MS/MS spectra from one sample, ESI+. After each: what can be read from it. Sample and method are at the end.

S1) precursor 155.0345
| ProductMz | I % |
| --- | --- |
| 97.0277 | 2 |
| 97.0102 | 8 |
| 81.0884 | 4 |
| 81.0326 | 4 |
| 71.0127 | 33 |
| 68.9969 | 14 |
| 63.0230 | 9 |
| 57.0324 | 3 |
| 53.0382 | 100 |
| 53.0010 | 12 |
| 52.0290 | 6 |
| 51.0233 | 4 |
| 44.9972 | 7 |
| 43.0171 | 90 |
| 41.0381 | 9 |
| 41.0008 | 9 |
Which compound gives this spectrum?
Likely formula C7H6O4 ([M+H]+, ion C7H7O4+). Retention time: 132 s.
Ranked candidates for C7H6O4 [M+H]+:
  3-methyl-4-oxopyran-2-carboxylic acid, Cc1c(C(=O)O)occc1=O: 0.23
  Cc1occc(=O)c1C(=O)O (in silico): 0.09
  2-acetyl-3-hydroxypyran-4-one, CC(=O)c1occc(=O)c1O: 0.05
  something else: 0.63
Peaks:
  71.0127 C3H3O2+ (C4H4O2 lost)
  68.9969 C3HO2+ (C4H6O2 lost)
  63.0230 C5H3+ (C2H4O4 lost)
  53.0382 C4H5+ (C3H2O4 lost)
  53.0010 C3HO+ (C4H6O3 lost)
  51.0233 C4H3+ (C3H4O4 lost)
  44.9972 CHO2+ (C6H6O2 lost)
  43.0171 C2H3O+ (C5H4O3 lost)
  41.0381 C3H5+ (C4H2O4 lost)
  41.0008 C2HO+ (C5H6O3 lost)

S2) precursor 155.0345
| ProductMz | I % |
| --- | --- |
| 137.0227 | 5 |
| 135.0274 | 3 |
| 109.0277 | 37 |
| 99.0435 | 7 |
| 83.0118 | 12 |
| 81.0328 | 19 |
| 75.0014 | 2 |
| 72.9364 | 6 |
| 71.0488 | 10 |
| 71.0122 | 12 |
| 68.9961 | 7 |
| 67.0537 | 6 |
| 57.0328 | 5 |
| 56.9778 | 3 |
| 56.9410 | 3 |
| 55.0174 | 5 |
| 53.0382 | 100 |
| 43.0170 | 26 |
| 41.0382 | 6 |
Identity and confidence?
Likely formula C7H6O4 ([M+H]+, ion C7H7O4+). Retention time: 134 s.
Ranked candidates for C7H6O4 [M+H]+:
  Terreic acid, CC1=C(O)C(=O)C2OC2C1=O: 0.06
  patulin, O=C1C=C2C(=CCOC2O)O1: 0.05
  something else: 0.89
Peaks:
  137.0227 C7H5O3+ (H2O lost)
  109.0277 C6H5O2+ (CH2O2 lost)
  99.0435 C5H7O2+ (C2O2 lost)
  83.0118 C4H3O2+ (C3H4O2 lost)
  81.0328 C5H5O+ (C2H2O3 lost)
  71.0488 C4H7O+ (C3O3 lost)
  71.0122 C3H3O2+ (C4H4O2 lost)
  68.9961 C3HO2+ (C4H6O2 lost)
  67.0537 C5H7+ (C2O4 lost)
  57.0328 C3H5O+ (C4H2O3 lost)
  55.0174 C3H3O+ (C4H4O3 lost)
  53.0382 C4H5+ (C3H2O4 lost)
  43.0170 C2H3O+ (C5H4O3 lost)
  41.0382 C3H5+ (C4H2O4 lost)

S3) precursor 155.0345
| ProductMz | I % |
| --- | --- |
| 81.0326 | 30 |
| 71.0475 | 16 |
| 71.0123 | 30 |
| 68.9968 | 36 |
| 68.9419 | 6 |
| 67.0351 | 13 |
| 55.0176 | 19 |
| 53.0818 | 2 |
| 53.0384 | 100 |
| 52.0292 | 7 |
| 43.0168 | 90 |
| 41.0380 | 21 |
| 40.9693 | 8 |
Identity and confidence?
Likely formula C7H6O4 ([M+H]+, ion C7H7O4+). Retention time: 135 s.
Ranked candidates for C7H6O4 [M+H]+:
  Terreic acid, CC1=C(O)C(=O)C2OC2C1=O: 0.06
  patulin, O=C1C=C2C(=CCOC2O)O1: 0.05
  something else: 0.89
Peaks:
  81.0326 C5H5O+ (C2H2O3 lost)
  71.0475 C4H7O+ (C3O3 lost)
  71.0123 C3H3O2+ (C4H4O2 lost)
  68.9968 C3HO2+ (C4H6O2 lost)
  55.0176 C3H3O+ (C4H4O3 lost)
  53.0384 C4H5+ (C3H2O4 lost)
  43.0168 C2H3O+ (C5H4O3 lost)
  41.0380 C3H5+ (C4H2O4 lost)

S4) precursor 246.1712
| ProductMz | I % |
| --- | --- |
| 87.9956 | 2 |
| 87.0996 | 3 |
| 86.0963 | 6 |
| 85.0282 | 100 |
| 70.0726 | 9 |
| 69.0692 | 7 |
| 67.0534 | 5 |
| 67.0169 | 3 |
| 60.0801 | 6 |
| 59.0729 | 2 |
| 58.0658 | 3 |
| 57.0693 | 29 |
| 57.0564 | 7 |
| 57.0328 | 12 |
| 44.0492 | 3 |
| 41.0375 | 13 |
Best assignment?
The ion is C12H24NO4+. Likely class: Fatty Acyls. Retention time: 141 s.
Peaks:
  86.0963 C5H12N+ (C7H12O4 lost)
  85.0282 C4H5O2+ (C8H19NO2 lost)
  69.0692 C5H9+ (C7H15NO4 lost)
  67.0534 C5H7+ (C7H17NO4 lost)
  60.0801 C3H10N+ (C9H14O4 lost)
  57.0693 C4H9+ (C8H15NO4 lost)
  57.0328 C3H5O+ (C9H19NO3 lost)
  41.0375 C3H5+

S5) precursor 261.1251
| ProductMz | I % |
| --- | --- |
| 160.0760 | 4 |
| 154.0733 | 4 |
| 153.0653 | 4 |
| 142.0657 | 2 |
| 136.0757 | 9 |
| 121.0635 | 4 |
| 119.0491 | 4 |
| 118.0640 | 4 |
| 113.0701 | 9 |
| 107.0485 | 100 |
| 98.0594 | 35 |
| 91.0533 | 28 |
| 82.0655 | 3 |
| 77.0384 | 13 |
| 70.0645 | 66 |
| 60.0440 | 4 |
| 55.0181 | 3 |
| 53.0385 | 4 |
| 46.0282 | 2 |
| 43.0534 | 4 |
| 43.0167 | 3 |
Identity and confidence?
Level 3: C14H16N2O3 | [M+H]+ | cyclo(tyrosyl-prolyl) or isomer | O=C1C(Cc2ccc(O)cc2)N=C(O)C2CCCN12. Retention time: 143 s.
Peaks:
  153.0653 C7H9N2O2+ (C7H8O lost)
  136.0757 C8H10NO+ (C6H7NO2 lost)
  121.0635 C8H9O+ (C6H8N2O2 lost)
  119.0491 C8H7O+ (C6H10N2O2 lost)
  118.0640 C8H8N+ (C6H9NO3 lost)
  113.0701 C5H9N2O+ (C9H8O2 lost)
  107.0485 C7H7O+ (C7H10N2O2 lost)
  98.0594 C5H8NO+ (C9H9NO2 lost)
  91.0533 C7H7+ (C7H10N2O3 lost)
  82.0655 C5H8N+ (C9H9NO3 lost)
  77.0384 C6H5+ (C8H12N2O3 lost)
  70.0645 C4H8N+ (C10H9NO3 lost)

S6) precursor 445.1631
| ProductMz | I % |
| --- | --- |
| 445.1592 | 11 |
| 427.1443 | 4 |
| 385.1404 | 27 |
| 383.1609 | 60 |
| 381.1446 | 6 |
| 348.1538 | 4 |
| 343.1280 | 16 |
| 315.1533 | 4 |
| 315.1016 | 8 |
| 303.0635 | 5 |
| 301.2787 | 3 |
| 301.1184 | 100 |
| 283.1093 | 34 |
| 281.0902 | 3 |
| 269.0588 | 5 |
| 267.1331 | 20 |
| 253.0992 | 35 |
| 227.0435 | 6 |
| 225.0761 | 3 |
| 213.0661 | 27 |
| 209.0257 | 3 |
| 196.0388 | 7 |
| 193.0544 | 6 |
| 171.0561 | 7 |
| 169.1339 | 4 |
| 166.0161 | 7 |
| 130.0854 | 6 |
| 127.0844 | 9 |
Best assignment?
Likely formula C17H30N2O8S ([M+Na]+, ion C17H30N2NaO8S+). Another ion of the same compound would help confirm this. Retention time: 145 s.
Peaks:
  445.1592 C17H30N2NaO8S+ (precursor)
  383.1609 C16H28N2NaO5S+ (CH2O3 lost)
  381.1446 C16H26N2NaO5S+ (CH2O2 + H2O lost)
  166.0161 C4H8NO4S+
  130.0854 C6H12NO2+
  127.0844 C4H12N2NaO+

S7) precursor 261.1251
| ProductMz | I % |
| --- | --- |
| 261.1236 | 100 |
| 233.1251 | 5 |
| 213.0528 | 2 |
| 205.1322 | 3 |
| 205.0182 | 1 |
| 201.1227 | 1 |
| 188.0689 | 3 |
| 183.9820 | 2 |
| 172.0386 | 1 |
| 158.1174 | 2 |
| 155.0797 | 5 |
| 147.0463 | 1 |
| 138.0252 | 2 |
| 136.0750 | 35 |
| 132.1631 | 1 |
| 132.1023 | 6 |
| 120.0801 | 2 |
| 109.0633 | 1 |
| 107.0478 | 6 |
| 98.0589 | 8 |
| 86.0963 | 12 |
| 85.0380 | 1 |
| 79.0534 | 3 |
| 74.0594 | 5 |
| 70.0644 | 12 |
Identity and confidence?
Tentative: cyclo(tyrosyl-prolyl) (C14H16N2O3, [M+H]+), O=C1C(Cc2ccc(O)cc2)N=C(O)C2CCCN12, or a close isomer. Retention time: 145 s.
Peaks:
  261.1236 C14H17N2O3+ (precursor)
  155.0797 C7H11N2O2+ (C7H6O lost)
  136.0750 C8H10NO+ (C6H7NO2 lost)
  107.0478 C7H7O+ (C7H10N2O2 lost)
  98.0589 C5H8NO+ (C9H9NO2 lost)
  70.0644 C4H8N+ (C10H9NO3 lost)

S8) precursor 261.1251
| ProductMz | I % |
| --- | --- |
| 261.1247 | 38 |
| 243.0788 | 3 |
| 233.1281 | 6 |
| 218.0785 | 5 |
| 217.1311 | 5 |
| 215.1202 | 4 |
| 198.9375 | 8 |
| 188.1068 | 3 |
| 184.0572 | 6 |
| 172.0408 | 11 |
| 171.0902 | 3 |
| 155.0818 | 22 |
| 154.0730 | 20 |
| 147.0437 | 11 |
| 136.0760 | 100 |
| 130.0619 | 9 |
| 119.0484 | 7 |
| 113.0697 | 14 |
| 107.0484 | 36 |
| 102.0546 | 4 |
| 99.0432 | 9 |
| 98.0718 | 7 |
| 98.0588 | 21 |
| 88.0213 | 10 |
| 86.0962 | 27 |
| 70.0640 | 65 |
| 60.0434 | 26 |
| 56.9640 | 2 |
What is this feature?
Formula C14H16N2O3, ion [M+H]+. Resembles cyclo(tyrosyl-prolyl) (C1CC2C(O)=NC(Cc3ccc(O)cc3)C(=O)N2C1) but not peak for peak; possibly an isomer. (Organic acids and derivatives > Carboxylic acids and derivatives). Retention time: 145 s.
Peaks:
  261.1247 C14H17N2O3+ (precursor)
  233.1281 C13H17N2O2+ (CO lost)
  188.1068 C12H14NO+ (C2H3NO2 lost)
  155.0818 C7H11N2O2+ (C7H6O lost)
  147.0437 C9H7O2+ (C5H10N2O lost)
  136.0760 C8H10NO+ (C6H7NO2 lost)
  119.0484 C8H7O+ (C6H10N2O2 lost)
  113.0697 C5H9N2O+ (C9H8O2 lost)
  107.0484 C7H7O+ (C7H10N2O2 lost)
  98.0588 C5H8NO+ (C9H9NO2 lost)
  70.0640 C4H8N+ (C10H9NO3 lost)

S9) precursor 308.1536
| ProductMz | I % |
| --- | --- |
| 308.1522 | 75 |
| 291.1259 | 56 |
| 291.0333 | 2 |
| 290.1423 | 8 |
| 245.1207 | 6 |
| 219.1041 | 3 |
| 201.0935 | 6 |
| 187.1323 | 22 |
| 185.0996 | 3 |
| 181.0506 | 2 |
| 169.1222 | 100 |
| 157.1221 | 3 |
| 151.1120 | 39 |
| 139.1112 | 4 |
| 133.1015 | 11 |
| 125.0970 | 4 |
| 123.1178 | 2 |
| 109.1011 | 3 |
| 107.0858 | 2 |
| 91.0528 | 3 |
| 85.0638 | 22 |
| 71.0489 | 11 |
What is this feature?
The ion is C13H26NO5S+. Retention time: 146 s.
Peaks:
  308.1522 C13H26NO5S+ (precursor)
  291.1259 C13H23O5S+ (NH3 lost)
  290.1423 C13H24NO4S+ (H2O lost)
  245.1207 C12H21O3S+ (CH5NO2 lost)
  201.0935 C10H17O2S+ (C3H9NO3 lost)
  187.1323 C10H19O3+ (C3H7NO2S lost)
  169.1222 C10H17O2+ (C3H9NO3S lost)
  151.1120 C10H15O+ (C3H11NO4S lost)
  133.1015 C10H13+ (C3H13NO5S lost)
  85.0638 C5H9O+
  71.0489 C4H7O+

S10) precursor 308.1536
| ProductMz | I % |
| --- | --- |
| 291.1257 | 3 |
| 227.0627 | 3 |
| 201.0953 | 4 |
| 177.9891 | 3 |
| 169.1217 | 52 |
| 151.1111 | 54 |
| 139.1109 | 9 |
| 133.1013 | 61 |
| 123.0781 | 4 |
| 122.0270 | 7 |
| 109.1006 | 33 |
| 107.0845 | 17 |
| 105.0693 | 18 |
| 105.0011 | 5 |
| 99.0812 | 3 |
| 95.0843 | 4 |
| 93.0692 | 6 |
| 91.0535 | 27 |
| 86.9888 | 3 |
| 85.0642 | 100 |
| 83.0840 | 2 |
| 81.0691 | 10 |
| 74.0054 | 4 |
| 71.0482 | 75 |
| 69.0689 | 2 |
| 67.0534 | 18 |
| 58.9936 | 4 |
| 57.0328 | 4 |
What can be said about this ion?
The ion is C13H26NO5S+. Likely class: Carboxylic acids and derivatives. Retention time: 146 s.
Peaks:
  169.1217 C10H17O2+ (C3H9NO3S lost)
  151.1111 C10H15O+ (C3H11NO4S lost)
  139.1109 C9H15O+ (C4H11NO4S lost)
  133.1013 C10H13+ (C3H13NO5S lost)
  122.0270 C3H8NO2S+ (C10H18O3 lost)
  109.1006 C8H13+ (C5H13NO5S lost)
  107.0845 C8H11+
  105.0693 C8H9+
  105.0011 C3H5O2S+
  95.0843 C7H11+
  93.0692 C7H9+
  91.0535 C7H7+
  85.0642 C5H9O+
  81.0691 C6H9+
  74.0054 C2H4NS+
  71.0482 C4H7O+
  67.0534 C5H7+

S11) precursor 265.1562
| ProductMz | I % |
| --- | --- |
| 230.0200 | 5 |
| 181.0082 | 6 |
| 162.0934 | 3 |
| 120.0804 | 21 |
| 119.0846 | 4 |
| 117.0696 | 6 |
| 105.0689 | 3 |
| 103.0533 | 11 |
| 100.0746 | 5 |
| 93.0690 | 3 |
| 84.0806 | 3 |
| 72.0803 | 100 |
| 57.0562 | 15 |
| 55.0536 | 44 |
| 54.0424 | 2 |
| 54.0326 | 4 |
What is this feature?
Putatively Valylphenylalanine (C14H20N2O3, [M+H]+): C(C)(C)C(N)C(=O)NC(Cc1ccccc1)C(=O)O. Compound class: Carboxylic acids and derivatives. Retention time: 147 s.
Peaks:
  120.0804 C8H10N+ phenylalanine immonium
  103.0533 C8H7+ (C6H14N2O3 lost)
  93.0690 C7H9+ (C7H12N2O3 lost)
  72.0803 C4H10N+ valine immonium
  55.0536 C4H7+

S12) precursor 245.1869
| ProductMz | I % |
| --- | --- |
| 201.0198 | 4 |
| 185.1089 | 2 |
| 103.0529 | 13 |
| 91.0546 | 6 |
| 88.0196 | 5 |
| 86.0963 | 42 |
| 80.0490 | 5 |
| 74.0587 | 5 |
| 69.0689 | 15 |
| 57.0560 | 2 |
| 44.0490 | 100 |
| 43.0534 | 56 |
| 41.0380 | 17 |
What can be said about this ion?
Level 2: Leucylleucine | C12H24N2O3 | [M+H]+ | C(N)(CC(C)C)C(O)=NC(CC(C)C)C(=O)O Regioisomers cannot be ruled out by MS2. Belongs to Carboxylic acids and derivatives. Retention time: 148 s.
Peaks:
  86.0963 C5H12N+ (C7H13NO3 lost)
  69.0689 C5H9+ (C7H16N2O3 lost)
  44.0490 C2H6N+
  43.0534 C3H7+
  41.0380 C3H5+

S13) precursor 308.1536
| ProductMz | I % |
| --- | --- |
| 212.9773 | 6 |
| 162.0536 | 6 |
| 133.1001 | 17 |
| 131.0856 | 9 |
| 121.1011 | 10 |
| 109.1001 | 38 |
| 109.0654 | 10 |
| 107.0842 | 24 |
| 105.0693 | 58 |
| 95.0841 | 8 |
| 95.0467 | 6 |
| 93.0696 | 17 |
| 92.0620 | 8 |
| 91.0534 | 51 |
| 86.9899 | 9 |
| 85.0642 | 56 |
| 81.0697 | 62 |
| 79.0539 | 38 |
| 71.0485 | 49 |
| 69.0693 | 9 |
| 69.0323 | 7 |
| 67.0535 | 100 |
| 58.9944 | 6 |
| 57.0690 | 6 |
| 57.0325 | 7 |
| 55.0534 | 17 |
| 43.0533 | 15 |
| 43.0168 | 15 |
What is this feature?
The ion is C13H26NO5S+. Retention time: 148 s.
Peaks:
  162.0536 C9H8NO2+ (C4H18O3S lost)
  133.1001 C10H13+ (C3H13NO5S lost)
  131.0856 C10H11+ (C3H15NO5S lost)
  121.1011 C9H13+ (C4H13NO5S lost)
  109.1001 C8H13+ (C5H13NO5S lost)
  109.0654 C7H9O+ (C6H17NO4S lost)
  107.0842 C8H11+
  105.0693 C8H9+
  95.0841 C7H11+
  93.0696 C7H9+
  91.0534 C7H7+
  86.9899 C3H3OS+
  85.0642 C5H9O+
  81.0697 C6H9+
  79.0539 C6H7+
  71.0485 C4H7O+
  69.0693 C5H9+
  69.0323 C4H5O+
  67.0535 C5H7+
  58.9944 C2H3S+
  57.0690 C4H9+
  57.0325 C3H5O+
  55.0534 C4H7+
  43.0533 C3H7+
  43.0168 C2H3O+

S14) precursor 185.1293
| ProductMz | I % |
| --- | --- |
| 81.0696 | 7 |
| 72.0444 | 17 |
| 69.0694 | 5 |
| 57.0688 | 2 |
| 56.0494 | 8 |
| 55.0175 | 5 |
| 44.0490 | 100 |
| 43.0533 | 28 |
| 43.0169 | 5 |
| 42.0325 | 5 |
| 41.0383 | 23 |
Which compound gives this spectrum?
Likely formula C9H16N2O2 ([M+H]+, ion C9H17N2O2+). Likely class: Carboxylic acids and derivatives. Retention time: 148 s.
Peaks:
  81.0696 C6H9+ (C3H8N2O2 lost)
  72.0444 C3H6NO+ (C6H11NO lost)
  69.0694 C5H9+ (C4H8N2O2 lost)
  56.0494 C3H6N+ (C6H11NO2 lost)
  55.0175 C3H3O+ (C6H14N2O lost)
  44.0490 C2H6N+ (C7H11NO2 lost)
  43.0533 C3H7+ (C6H10N2O2 lost)
  43.0169 C2H3O+ (C7H14N2O lost)
  42.0325 C2H4N+ (C7H13NO2 lost)
  41.0383 C3H5+ (C6H12N2O2 lost)

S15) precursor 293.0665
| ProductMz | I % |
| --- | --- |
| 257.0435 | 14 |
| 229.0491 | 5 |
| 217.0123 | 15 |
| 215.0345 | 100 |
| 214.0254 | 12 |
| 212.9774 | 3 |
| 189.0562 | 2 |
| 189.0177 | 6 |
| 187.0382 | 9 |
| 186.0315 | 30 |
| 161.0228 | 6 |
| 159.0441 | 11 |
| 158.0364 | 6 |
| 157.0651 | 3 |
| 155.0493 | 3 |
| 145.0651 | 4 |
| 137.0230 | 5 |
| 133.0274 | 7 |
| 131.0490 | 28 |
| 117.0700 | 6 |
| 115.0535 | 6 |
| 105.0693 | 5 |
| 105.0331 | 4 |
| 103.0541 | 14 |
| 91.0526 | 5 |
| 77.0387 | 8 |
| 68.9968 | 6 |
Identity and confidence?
Likely formula C14H12O7 ([M+H]+, ion C14H13O7+). Retention time: 149 s.
Ranked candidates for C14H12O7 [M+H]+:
  CC(=O)CC(O)c1coc2cc(O)cc(C(=O)O)c2c1=O: 0.23
  3,4,5-triacetylphthalic acid, CC(=O)c1cc(C(=O)O)c(C(=O)O)c(C(C)=O)c1C(C)=O: 0.03
  something else: 0.74
Peaks:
  257.0435 C14H9O5+ (2 H2O lost)
  229.0491 C13H9O4+ (CH2O2 + H2O lost)
  215.0345 C12H7O4+ (C2H6O3 lost)
  187.0382 C11H7O3+ (C3H6O4 lost)
  161.0228 C9H5O3+ (C5H8O4 lost)
  159.0441 C10H7O2+ (C4H6O5 lost)
  137.0230 C7H5O3+ (C7H8O4 lost)
  133.0274 C8H5O2+ (C6H8O5 lost)
  131.0490 C9H7O+ (C5H6O6 lost)
  117.0700 C9H9+ (C5H4O7 lost)
  115.0535 C9H7+ (C5H6O7 lost)
  105.0693 C8H9+ (C6H4O7 lost)
  103.0541 C8H7+ (C6H6O7 lost)
  91.0526 C7H7+
  77.0387 C6H5+
  68.9968 C3HO2+

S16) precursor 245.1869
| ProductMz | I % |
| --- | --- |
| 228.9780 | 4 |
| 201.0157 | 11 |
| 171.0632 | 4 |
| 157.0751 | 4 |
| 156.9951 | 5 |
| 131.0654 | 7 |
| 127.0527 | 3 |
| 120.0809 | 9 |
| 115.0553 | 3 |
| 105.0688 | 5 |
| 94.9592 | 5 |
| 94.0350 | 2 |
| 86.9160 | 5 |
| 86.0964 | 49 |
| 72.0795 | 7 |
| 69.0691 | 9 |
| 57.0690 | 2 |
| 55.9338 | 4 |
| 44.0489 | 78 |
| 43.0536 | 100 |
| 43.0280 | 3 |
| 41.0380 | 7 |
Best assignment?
Level 3: C12H24N2O3 | [M+H]+ | Leucylleucine or isomer | CC(C)CC(N)C(O)=NC(CC(C)C)C(=O)O. Retention time: 150 s.
Peaks:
  86.0964 C5H12N+ (C7H13NO3 lost)
  69.0691 C5H9+ (C7H16N2O3 lost)
  44.0489 C2H6N+
  43.0536 C3H7+
  41.0380 C3H5+

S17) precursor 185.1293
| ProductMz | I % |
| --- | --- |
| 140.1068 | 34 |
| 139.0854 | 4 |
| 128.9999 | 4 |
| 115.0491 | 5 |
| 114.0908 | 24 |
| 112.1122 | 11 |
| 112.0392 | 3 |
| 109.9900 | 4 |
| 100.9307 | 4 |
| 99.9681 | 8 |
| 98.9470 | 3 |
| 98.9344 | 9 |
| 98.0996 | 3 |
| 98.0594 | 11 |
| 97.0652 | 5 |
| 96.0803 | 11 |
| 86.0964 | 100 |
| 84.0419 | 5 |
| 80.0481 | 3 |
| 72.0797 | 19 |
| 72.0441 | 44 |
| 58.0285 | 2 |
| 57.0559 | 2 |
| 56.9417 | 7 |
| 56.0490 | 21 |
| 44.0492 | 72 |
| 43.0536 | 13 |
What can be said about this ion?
The ion is C9H17N2O2+. Likely class: Carboxylic acids and derivatives. Retention time: 150 s.
Peaks:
  140.1068 C8H14NO+ (CH3NO lost)
  115.0491 C4H7N2O2+ (C5H10 lost)
  114.0908 C6H12NO+ (C3H5NO lost)
  112.1122 C7H14N+ (C2H3NO2 lost)
  98.0594 C5H8NO+ (C4H9NO lost)
  97.0652 C6H9O+ (C3H8N2O lost)
  96.0803 C6H10N+ (C3H7NO2 lost)
  86.0964 C5H12N+ (C4H5NO2 lost)
  72.0797 C4H10N+ (C5H7NO2 lost)
  72.0441 C3H6NO+ (C6H11NO lost)
  56.0490 C3H6N+ (C6H11NO2 lost)
  44.0492 C2H6N+ (C7H11NO2 lost)
  43.0536 C3H7+ (C6H10N2O2 lost)

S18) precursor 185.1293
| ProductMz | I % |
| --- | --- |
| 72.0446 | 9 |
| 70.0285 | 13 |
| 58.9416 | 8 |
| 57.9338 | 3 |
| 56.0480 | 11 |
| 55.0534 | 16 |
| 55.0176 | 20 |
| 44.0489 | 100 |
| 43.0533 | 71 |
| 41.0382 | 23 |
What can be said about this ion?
Likely formula C9H16N2O2 ([M+H]+, ion C9H17N2O2+). Likely class: Carboxylic acids and derivatives. Retention time: 150 s.
Peaks:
  72.0446 C3H6NO+ (C6H11NO lost)
  70.0285 C3H4NO+ (C6H13NO lost)
  56.0480 C3H6N+ (C6H11NO2 lost)
  55.0534 C4H7+ (C5H10N2O2 lost)
  55.0176 C3H3O+ (C6H14N2O lost)
  44.0489 C2H6N+ (C7H11NO2 lost)
  43.0533 C3H7+ (C6H10N2O2 lost)
  41.0382 C3H5+ (C6H12N2O2 lost)

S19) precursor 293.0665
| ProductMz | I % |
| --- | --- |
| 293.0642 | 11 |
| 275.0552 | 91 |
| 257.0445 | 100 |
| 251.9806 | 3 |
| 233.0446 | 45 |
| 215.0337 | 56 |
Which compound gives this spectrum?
Likely formula C14H12O7 ([M+H]+, ion C14H13O7+). Retention time: 151 s.
Ranked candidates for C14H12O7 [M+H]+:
  CC(=O)CC(O)c1coc2cc(O)cc(C(=O)O)c2c1=O: 0.17
  something else: 0.83
Peaks:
  293.0642 C14H13O7+ (precursor)
  275.0552 C14H11O6+ (H2O lost)
  257.0445 C14H9O5+ (2 H2O lost)
  233.0446 C12H9O5+ (C2H4O2 lost)
  215.0337 C12H7O4+ (C2H6O3 lost)

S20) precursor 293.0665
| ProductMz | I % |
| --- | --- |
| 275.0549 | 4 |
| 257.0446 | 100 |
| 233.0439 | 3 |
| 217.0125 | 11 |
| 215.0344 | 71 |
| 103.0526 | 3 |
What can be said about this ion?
Likely formula C14H12O7 ([M+H]+, ion C14H13O7+). Retention time: 151 s.
Ranked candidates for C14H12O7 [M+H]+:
  CC(=O)CC(O)c1coc2cc(O)cc(C(=O)O)c2c1=O: 0.17
  something else: 0.83
Peaks:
  275.0549 C14H11O6+ (H2O lost)
  257.0446 C14H9O5+ (2 H2O lost)
  215.0344 C12H7O4+ (C2H6O3 lost)

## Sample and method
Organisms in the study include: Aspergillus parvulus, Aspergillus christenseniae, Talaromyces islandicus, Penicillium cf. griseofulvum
MS platform: 6545 Q-TOF LC/MS
Study: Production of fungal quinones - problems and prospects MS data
Tags: Penicillium, quinones, toluquinone, terreic acid, anthraquinones
MassIVE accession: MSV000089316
